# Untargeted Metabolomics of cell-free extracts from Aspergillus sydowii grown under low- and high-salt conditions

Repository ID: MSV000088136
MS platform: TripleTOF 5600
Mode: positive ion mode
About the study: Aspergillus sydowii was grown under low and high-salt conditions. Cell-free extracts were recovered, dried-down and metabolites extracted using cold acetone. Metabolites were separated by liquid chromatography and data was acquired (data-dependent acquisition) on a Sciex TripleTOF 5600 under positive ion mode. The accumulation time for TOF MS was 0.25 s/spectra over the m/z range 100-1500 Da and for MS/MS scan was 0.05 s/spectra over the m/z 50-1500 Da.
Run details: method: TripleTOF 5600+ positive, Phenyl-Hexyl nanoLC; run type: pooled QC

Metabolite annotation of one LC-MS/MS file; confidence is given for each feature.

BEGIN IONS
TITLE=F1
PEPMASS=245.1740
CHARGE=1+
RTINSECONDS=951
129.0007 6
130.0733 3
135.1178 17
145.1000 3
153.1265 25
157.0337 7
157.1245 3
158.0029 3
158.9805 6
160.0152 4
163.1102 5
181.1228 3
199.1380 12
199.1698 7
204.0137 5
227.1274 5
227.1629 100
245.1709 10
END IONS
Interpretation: C13H25O4+; most likely C13H24O4 as [M+H]+. No structure assigned. Estimated probability 0.96.
Peaks: 135.1178 C10H15+ | 153.1265 C10H17O+ (loss of C3H8O3) | 199.1698 C12H23O2+ (loss of CH2O2) | 227.1629 C13H23O3+ (loss of H2O)

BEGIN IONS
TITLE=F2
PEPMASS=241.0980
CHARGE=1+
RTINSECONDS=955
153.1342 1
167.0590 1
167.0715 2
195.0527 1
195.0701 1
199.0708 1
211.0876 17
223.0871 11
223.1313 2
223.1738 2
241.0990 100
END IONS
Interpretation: C14H13N2O2+; most likely C14H12N2O2 as [M+H]+. No structure assigned. Estimated probability 0.97.
Peaks: 211.0876 C13H11N2O+ (loss of CH2O) | 223.0871 C14H11N2O+ (loss of H2O) | 241.0990 C14H13N2O2+ (precursor)
Ranked candidates for C14H12N2O2 [M+H]+: 3-hydroxy-1-(9H-pyrido[3,4-b]indol-1-yl)propan-1-one, O=C(CCO)c1nccc2c1[nH]c1ccccc12 (in silico), p=0.14 | not listed, p=0.86

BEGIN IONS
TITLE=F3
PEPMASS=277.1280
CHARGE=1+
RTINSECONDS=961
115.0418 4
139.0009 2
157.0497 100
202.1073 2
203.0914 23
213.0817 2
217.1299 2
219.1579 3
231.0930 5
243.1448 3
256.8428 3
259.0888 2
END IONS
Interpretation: The ion is C12H21O7+. This ion alone may not settle the call. Estimated probability 0.97.
Peaks: 157.0497 C7H9O4+ | 203.0914 C9H15O5+ (loss of C3H6O2)

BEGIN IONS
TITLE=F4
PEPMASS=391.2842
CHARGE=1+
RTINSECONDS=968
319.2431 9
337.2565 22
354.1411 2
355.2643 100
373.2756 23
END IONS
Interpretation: C24H40O5, [M+H-H2O]+: cholic acid or an isomer (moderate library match). C1C(O)CCC2(C)C1CC(O)C1C2CC(O)C2(C)C(C(C)CCC(=O)O)CCC12.
Peaks: 319.2431 C24H31+ (loss of H8O4) | 337.2565 C24H33O+ (loss of 3 H2O) | 355.2643 C24H35O2+ (loss of 2 H2O) | 373.2756 C24H37O3+ (loss of H2O)

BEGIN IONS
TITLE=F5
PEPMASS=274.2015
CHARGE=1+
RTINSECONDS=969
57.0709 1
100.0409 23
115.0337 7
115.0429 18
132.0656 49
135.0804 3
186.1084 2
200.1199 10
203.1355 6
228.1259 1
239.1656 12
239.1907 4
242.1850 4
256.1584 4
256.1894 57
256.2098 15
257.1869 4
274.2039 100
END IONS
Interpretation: The ion is C14H28NO4+. Estimated probability 0.99.
Peaks: 100.0409 C4H6NO2+ | 132.0656 C5H10NO3+ | 135.0804 C9H11O+ | 239.1656 C14H23O3+ (loss of H2O + NH3) | 256.1894 C14H26NO3+ (loss of H2O) | 274.2039 C14H28NO4+ (precursor)

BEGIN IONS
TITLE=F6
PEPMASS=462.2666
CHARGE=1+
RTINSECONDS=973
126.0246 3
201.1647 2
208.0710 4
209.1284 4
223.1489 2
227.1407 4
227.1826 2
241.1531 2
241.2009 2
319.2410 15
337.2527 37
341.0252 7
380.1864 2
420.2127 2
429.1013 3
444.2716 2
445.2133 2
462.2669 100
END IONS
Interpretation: The ion is C26H40NO4S+. Likely class: Steroids and steroid derivatives. Estimated probability 0.95.
Peaks: 201.1647 C15H21+ | 223.1489 C17H19+ | 227.1826 C14H27S+ | 241.2009 C15H29S+ | 319.2410 C24H31+ | 337.2527 C24H33O+ | 462.2669 C26H40NO4S+ (precursor)

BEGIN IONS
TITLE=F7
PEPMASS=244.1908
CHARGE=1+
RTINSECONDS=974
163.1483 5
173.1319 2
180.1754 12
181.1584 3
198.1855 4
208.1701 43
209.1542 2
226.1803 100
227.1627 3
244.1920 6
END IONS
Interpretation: The ion is C13H26NO3+. Estimated probability 1.00.
Peaks: 163.1483 C12H19+ (loss of CH7NO3) | 180.1754 C12H22N+ (loss of CH2O2 + H2O) | 198.1855 C12H24NO+ (loss of CH2O2) | 208.1701 C13H22NO+ (loss of 2 H2O) | 226.1803 C13H24NO2+ (loss of H2O) | 244.1920 C13H26NO3+ (precursor)

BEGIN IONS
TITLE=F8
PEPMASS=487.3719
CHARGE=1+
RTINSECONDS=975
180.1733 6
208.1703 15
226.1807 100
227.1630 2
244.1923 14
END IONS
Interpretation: The ion is C26H51N2O6+. Estimated probability 0.97.
Peaks: 208.1703 C13H22NO+ | 226.1807 C13H24NO2+ | 244.1923 C13H26NO3+

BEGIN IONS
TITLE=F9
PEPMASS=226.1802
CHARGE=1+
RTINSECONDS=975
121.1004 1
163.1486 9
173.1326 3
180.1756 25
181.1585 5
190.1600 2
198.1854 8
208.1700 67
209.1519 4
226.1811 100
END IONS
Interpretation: The ion is C13H24NO2+. Estimated probability 1.00.
Peaks: 163.1486 C12H19+ (loss of CH5NO2) | 173.1326 C13H17+ (loss of 2 H2O + NH3) | 180.1756 C12H22N+ (loss of CH2O2) | 181.1585 C12H21O+ (loss of CH3NO) | 198.1854 C12H24NO+ (loss of CO) | 208.1700 C13H22NO+ (loss of H2O) | 226.1811 C13H24NO2+ (precursor)

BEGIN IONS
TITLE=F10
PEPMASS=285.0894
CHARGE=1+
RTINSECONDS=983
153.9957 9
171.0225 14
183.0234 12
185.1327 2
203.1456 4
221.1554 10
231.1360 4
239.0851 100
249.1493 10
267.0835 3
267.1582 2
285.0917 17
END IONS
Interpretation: C12H17N2O4S+; most likely C12H16N2O4S as [M+H]+. No structure assigned. Likely class: Carboxylic acids and derivatives. Estimated probability 0.98.
Peaks: 153.9957 C6H4NO2S+ | 171.0225 C6H7N2O2S+ | 183.0234 C7H7N2O2S+ | 239.0851 C11H15N2O2S+ (loss of CH2O2) | 285.0917 C12H17N2O4S+ (precursor)
Ranked candidates for C12H16N2O4S [M+H]+: CCC(C)C(NC(=O)c1cc(C(N)=O)cs1)C(=O)O, p=0.19 | 3-methyl-2-[(2-nitrophenyl)sulfanylamino]pentanoic acid, CCC(C)C(NSc1ccccc1[N+](=O)[O-])C(=O)O, p=0.12 | not listed, p=0.69

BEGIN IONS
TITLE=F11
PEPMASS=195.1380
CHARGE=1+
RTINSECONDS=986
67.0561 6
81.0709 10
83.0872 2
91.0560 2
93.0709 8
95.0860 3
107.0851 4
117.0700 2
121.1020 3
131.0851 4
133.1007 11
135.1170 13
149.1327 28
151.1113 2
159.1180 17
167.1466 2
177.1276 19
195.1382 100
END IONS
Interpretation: The ion is C12H19O2+. Estimated probability 1.00.
Peaks: 67.0561 C5H7+ | 81.0709 C6H9+ | 83.0872 C6H11+ | 91.0560 C7H7+ | 93.0709 C7H9+ | 95.0860 C7H11+ | 107.0851 C8H11+ (loss of C4H8O2) | 117.0700 C9H9+ (loss of C3H10O2) | 121.1020 C9H13+ (loss of C3H6O2) | 131.0851 C10H11+ (loss of C2H8O2) | 133.1007 C10H13+ (loss of C2H6O2) | 135.1170 C10H15+ (loss of C2H4O2) | 149.1327 C11H17+ (loss of CH2O2) | 151.1113 C10H15O+ (loss of C2H4O) | 159.1180 C12H15+ (loss of 2 H2O) | 177.1276 C12H17O+ (loss of H2O) | 195.1382 C12H19O2+ (precursor)

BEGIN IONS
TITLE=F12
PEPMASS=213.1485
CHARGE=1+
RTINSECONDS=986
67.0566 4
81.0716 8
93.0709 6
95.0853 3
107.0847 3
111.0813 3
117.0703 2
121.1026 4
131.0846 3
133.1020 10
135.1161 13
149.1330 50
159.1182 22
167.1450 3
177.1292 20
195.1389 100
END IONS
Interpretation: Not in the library, but it fragments like Loliolide (CC1(C)CC(O)CC2(C)OC(=O)C=C12) offset by +16.0313 = +CH4. So [M+H]+ of C12H20O3. Treat the relationship as a lead only.
Peaks: 81.0716 C6H9+ | 93.0709 C7H9+ | 95.0853 C7H11+ | 107.0847 C8H11+ | 111.0813 C7H11O+ | 121.1026 C9H13+ (loss of C3H8O3) | 131.0846 C10H11+ (loss of C2H10O3) | 133.1020 C10H13+ (loss of C2H8O3) | 135.1161 C10H15+ (loss of C2H6O3) | 149.1330 C11H17+ (loss of CH2O2 + H2O) | 159.1182 C12H15+ (loss of 3 H2O) | 167.1450 C11H19O+ (loss of CH2O2) | 177.1292 C12H17O+ (loss of 2 H2O) | 195.1389 C12H19O2+ (loss of H2O)

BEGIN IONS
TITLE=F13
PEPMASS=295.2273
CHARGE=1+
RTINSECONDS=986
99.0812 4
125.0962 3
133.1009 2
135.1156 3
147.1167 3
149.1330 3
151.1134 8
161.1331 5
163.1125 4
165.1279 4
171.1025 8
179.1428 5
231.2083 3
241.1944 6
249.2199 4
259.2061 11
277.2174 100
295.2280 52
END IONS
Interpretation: The ion is C18H31O3+. Estimated probability 1.00.
Peaks: 151.1134 C10H15O+ | 161.1331 C12H17+ | 171.1025 C9H15O3+ | 179.1428 C12H19O+ | 241.1944 C18H25+ (loss of 3 H2O) | 249.2199 C17H29O+ (loss of CH2O2) | 259.2061 C18H27O+ (loss of 2 H2O) | 277.2174 C18H29O2+ (loss of H2O) | 295.2280 C18H31O3+ (precursor)

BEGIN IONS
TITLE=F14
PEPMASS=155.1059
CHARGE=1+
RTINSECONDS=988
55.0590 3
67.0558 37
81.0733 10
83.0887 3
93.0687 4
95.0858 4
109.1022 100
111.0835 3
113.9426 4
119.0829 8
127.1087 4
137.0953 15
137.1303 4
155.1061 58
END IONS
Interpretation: The ion is C9H15O2+. Estimated probability 1.00.
Peaks: 67.0558 C5H7+ (loss of C4H8O2) | 95.0858 C7H11+ (loss of C2H4O2) | 109.1022 C8H13+ (loss of CH2O2) | 137.0953 C9H13O+ (loss of H2O) | 155.1061 C9H15O2+ (precursor)

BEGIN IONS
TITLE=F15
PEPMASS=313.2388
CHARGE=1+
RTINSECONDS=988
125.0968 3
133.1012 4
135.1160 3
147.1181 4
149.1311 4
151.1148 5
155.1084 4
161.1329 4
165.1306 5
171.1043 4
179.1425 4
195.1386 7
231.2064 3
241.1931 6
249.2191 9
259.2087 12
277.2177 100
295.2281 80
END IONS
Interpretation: The ion is C18H33O4+. Estimated probability 1.00.
Peaks: 147.1181 C11H15+ | 155.1084 C9H15O2+ | 195.1386 C12H19O2+ | 259.2087 C18H27O+ (loss of 3 H2O) | 277.2177 C18H29O2+ (loss of 2 H2O) | 295.2281 C18H31O3+ (loss of H2O)

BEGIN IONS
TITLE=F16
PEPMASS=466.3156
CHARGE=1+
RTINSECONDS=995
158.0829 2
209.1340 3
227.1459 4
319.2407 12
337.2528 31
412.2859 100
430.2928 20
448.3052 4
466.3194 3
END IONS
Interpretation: C26H43NO6, seen as [M+H]+. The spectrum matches glycocholic acid, CC(CCC(=O)NCC(=O)O)C1CCC2C3C(O)CC4CC(O)CCC4(C)C3CC(O)C12C (MSI level 2).
Peaks: 158.0829 C7H12NO3+ (*C(C)CCC(=O)NCC(=O)O) | 209.1340 C16H17+ | 227.1459 C16H19O+ | 319.2407 C24H31+ | 337.2528 C24H33O+ | 412.2859 C26H38NO3+ (loss of 3 H2O) | 430.2928 C26H40NO4+ (loss of 2 H2O) | 448.3052 C26H42NO5+ (loss of H2O) | 466.3194 C26H44NO6+ (precursor)

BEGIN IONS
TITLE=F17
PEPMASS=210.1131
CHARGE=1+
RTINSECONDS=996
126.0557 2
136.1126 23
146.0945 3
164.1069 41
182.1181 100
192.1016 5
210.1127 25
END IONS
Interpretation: C11H16NO3+; most likely C11H15NO3 as [M+H]+. No structure assigned. Estimated probability 0.93.
Peaks: 136.1126 C9H14N+ (loss of C2H2O3) | 164.1069 C10H14NO+ (loss of CH2O2) | 182.1181 C10H16NO2+ (loss of CO) | 192.1016 C11H14NO2+ (loss of H2O) | 210.1127 C11H16NO3+ (precursor)

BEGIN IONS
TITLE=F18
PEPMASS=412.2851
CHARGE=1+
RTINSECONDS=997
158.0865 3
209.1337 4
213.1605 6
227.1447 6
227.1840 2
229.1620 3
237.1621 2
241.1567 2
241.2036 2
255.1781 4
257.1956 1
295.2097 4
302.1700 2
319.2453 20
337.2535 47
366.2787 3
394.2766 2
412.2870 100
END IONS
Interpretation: The ion is C26H38NO3+. May be an in-source fragment. Estimated probability 1.00.
Peaks: 209.1337 C16H17+ | 227.1447 C16H19O+ | 319.2453 C24H31+ (loss of C2H7NO3) | 337.2535 C24H33O+ (loss of C2H5NO2) | 366.2787 C25H36NO+ (loss of CH2O2) | 412.2870 C26H38NO3+ (precursor)

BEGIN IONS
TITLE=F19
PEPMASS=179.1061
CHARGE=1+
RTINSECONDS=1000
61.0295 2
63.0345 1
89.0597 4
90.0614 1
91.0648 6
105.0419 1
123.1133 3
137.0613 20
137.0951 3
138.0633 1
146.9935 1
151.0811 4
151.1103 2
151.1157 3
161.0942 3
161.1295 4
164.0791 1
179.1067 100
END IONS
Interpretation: C11H15O2+; most likely C11H14O2 as [M+H]+. No structure assigned. Estimated probability 0.90.
Peaks: 61.0295 C2H5O2+ | 137.0613 C8H9O2+ (loss of C3H6) | 137.0951 C9H13O+ (loss of C2H2O) | 179.1067 C11H15O2+ (precursor)

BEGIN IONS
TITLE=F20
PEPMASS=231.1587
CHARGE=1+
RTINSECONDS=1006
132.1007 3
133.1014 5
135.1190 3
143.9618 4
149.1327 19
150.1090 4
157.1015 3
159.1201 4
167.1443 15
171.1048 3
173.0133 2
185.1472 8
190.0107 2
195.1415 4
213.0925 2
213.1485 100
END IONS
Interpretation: The ion is C12H23O4+. This ion alone may not settle the call. Estimated probability 0.97.
Peaks: 133.1014 C10H13+ (loss of C2H10O4) | 149.1327 C11H17+ (loss of CH6O4) | 167.1443 C11H19O+ (loss of CH2O2 + H2O) | 213.1485 C12H21O3+ (loss of H2O)

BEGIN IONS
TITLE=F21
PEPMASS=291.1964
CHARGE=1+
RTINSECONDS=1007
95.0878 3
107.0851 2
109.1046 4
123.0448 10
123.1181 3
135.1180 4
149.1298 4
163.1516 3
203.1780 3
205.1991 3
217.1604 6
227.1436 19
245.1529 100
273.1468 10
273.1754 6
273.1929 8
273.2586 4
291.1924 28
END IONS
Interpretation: The ion is C18H27O3+. Estimated probability 0.97.
Peaks: 123.0448 C7H7O2+ | 135.1180 C10H15+ | 217.1604 C15H21O+ (loss of C3H6O2) | 227.1436 C16H19O+ (loss of C2H8O2) | 245.1529 C16H21O2+ (loss of C2H6O)

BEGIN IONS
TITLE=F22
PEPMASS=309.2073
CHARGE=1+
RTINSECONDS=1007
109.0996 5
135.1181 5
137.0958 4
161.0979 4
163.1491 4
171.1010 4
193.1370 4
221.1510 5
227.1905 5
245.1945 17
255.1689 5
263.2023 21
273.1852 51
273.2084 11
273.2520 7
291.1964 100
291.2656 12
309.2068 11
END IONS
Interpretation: The ion is C18H29O4+. Estimated probability 1.00.
Peaks: 135.1181 C10H15+ | 161.0979 C11H13O+ | 171.1010 C9H15O3+ | 263.2023 C17H27O2+ (loss of CH2O2) | 273.1852 C18H25O2+ (loss of 2 H2O) | 291.1964 C18H27O3+ (loss of H2O) | 309.2068 C18H29O4+ (precursor)

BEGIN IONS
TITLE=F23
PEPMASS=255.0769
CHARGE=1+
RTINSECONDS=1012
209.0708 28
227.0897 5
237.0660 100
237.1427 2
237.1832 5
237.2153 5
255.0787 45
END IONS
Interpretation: C14H11N2O3+; most likely C14H10N2O3 as [M+H]+. No structure assigned. Estimated probability 0.96.
Peaks: 209.0708 C13H9N2O+ (loss of CH2O2) | 237.0660 C14H9N2O2+ (loss of H2O) | 255.0787 C14H11N2O3+ (precursor)
Ranked candidates for C14H10N2O3 [M+H]+: 6-(hydroxymethyl)phenazine-1-carboxylic acid, O=C(O)c1cccc2nc3c(CO)cccc3nc12, p=0.23 | not listed, p=0.77

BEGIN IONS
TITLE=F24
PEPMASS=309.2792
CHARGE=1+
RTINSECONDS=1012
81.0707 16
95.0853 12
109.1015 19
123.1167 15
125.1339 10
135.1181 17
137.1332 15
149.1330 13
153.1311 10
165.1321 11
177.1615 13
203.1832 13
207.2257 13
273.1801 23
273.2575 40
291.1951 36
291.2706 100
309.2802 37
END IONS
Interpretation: The ion is C20H37O2+. Estimated probability 1.00.
Peaks: 81.0707 C6H9+ | 95.0853 C7H11+ | 109.1015 C8H13+ | 123.1167 C9H15+ | 125.1339 C9H17+ | 135.1181 C10H15+ | 137.1332 C10H17+ | 149.1330 C11H17+ | 273.2575 C20H33+ (loss of 2 H2O) | 291.2706 C20H35O+ (loss of H2O) | 309.2802 C20H37O2+ (precursor)

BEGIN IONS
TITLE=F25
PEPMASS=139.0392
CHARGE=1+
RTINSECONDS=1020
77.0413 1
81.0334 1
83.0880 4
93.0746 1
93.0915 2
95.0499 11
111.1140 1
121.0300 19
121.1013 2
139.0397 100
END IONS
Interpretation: C7H7O3+; most likely C7H6O3 as [M+H]+. No structure assigned. Likely class: Benzene and substituted derivatives. Estimated probability 0.98.
Peaks: 81.0334 C5H5O+ (loss of C2H2O2) | 95.0499 C6H7O+ (loss of CO2) | 121.0300 C7H5O2+ (loss of H2O) | 139.0397 C7H7O3+ (precursor)
Ranked candidates for C7H6O3 [M+H]+: 4-Hydroxybenzoic acid, O=C(O)c1ccc(O)cc1, p=0.25 | 3-oxocyclohexa-1,4-diene-1-carboxylic acid, O=C1C=CCC(C(=O)O)=C1, p=0.12 | Salicylic acid, O=C(O)c1ccccc1O, p=0.09 | not listed, p=0.54

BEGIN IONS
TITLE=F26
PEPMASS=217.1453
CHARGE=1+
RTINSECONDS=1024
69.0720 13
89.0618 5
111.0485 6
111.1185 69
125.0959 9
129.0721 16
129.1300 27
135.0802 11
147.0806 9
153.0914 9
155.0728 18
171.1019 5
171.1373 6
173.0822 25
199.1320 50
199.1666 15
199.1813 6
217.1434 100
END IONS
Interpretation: C11H21O4+; most likely C11H20O4 as [M+H]+. No structure assigned. Estimated probability 0.95.
Peaks: 111.1185 C8H15+ | 125.0959 C8H13O+ (loss of C3H8O3) | 135.0802 C9H11O+ (loss of C2H10O3) | 147.0806 C10H11O+ (loss of CH10O3) | 153.0914 C9H13O2+ (loss of C2H8O2) | 171.1019 C9H15O3+ (loss of C2H6O) | 171.1373 C10H19O2+ (loss of CH2O2) | 173.0822 C8H13O4+ (loss of C3H8) | 199.1320 C11H19O3+ (loss of H2O) | 217.1434 C11H21O4+ (precursor)

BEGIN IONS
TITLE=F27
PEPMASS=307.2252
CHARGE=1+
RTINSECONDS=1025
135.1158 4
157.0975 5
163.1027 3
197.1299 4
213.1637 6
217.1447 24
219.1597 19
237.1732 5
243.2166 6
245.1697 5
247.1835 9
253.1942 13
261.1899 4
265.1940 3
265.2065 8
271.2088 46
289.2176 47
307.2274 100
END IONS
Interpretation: C19H31O3+; most likely C19H30O3 as [M+H]+. No structure assigned. Estimated probability 0.90.
Peaks: 135.1158 C10H15+ | 213.1637 C16H21+ (loss of C3H10O3) | 253.1942 C19H25+ (loss of 3 H2O) | 271.2088 C19H27O+ (loss of 2 H2O) | 289.2176 C19H29O2+ (loss of H2O) | 307.2274 C19H31O3+ (precursor)
Ranked candidates for C19H30O3 [M+H]+: CC12CC(O)C3C(CCC4CC(O)CCC43C)C1CCC2=O, p=0.33 | Oxandrolone, CC12COC(=O)CC1CCC1C2CCC2(C)C1CCC2(C)O, p=0.12 | 16-alpha-hydroxyandrosterone, CC12CCC3C(CCC4CC(O)CCC43C)C1CC(O)C2=O, p=0.07 | 3,17-Dihydroxyandrostan-11-one #, CC12CC(=O)C3C(CCC4CC(O)CCC43C)C1CCC2O, p=0.06 | not listed, p=0.42

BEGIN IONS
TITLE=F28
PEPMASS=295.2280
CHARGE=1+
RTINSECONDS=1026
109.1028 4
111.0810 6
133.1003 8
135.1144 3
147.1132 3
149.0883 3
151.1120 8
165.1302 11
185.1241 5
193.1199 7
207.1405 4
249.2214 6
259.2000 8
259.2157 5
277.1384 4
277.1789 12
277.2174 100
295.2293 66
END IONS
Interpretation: The ion is C18H31O3+. Likely class: Fatty Acyls. Estimated probability 0.99.
Peaks: 109.1028 C8H13+ | 111.0810 C7H11O+ | 133.1003 C10H13+ | 151.1120 C10H15O+ | 207.1405 C13H19O2+ (loss of C5H12O) | 249.2214 C17H29O+ (loss of CH2O2) | 277.2174 C18H29O2+ (loss of H2O) | 295.2293 C18H31O3+ (precursor)

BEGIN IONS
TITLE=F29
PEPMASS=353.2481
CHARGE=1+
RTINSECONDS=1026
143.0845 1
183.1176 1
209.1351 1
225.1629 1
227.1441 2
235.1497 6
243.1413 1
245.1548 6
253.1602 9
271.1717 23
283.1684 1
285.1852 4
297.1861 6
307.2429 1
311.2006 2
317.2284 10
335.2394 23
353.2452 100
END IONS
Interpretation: The ion is C24H33O2+. Likely class: Steroids and steroid derivatives. Estimated probability 0.99.
Peaks: 209.1351 C16H17+ | 225.1629 C17H21+ | 227.1441 C16H19O+ | 235.1497 C18H19+ | 245.1548 C16H21O2+ | 253.1602 C18H21O+ | 271.1717 C18H23O2+ (loss of C6H10) | 285.1852 C19H25O2+ (loss of C5H8) | 297.1861 C20H25O2+ (loss of C4H8) | 307.2429 C23H31+ (loss of CH2O2) | 311.2006 C21H27O2+ (loss of C3H6) | 317.2284 C24H29+ (loss of 2 H2O) | 335.2394 C24H31O+ (loss of H2O) | 353.2452 C24H33O2+ (precursor)
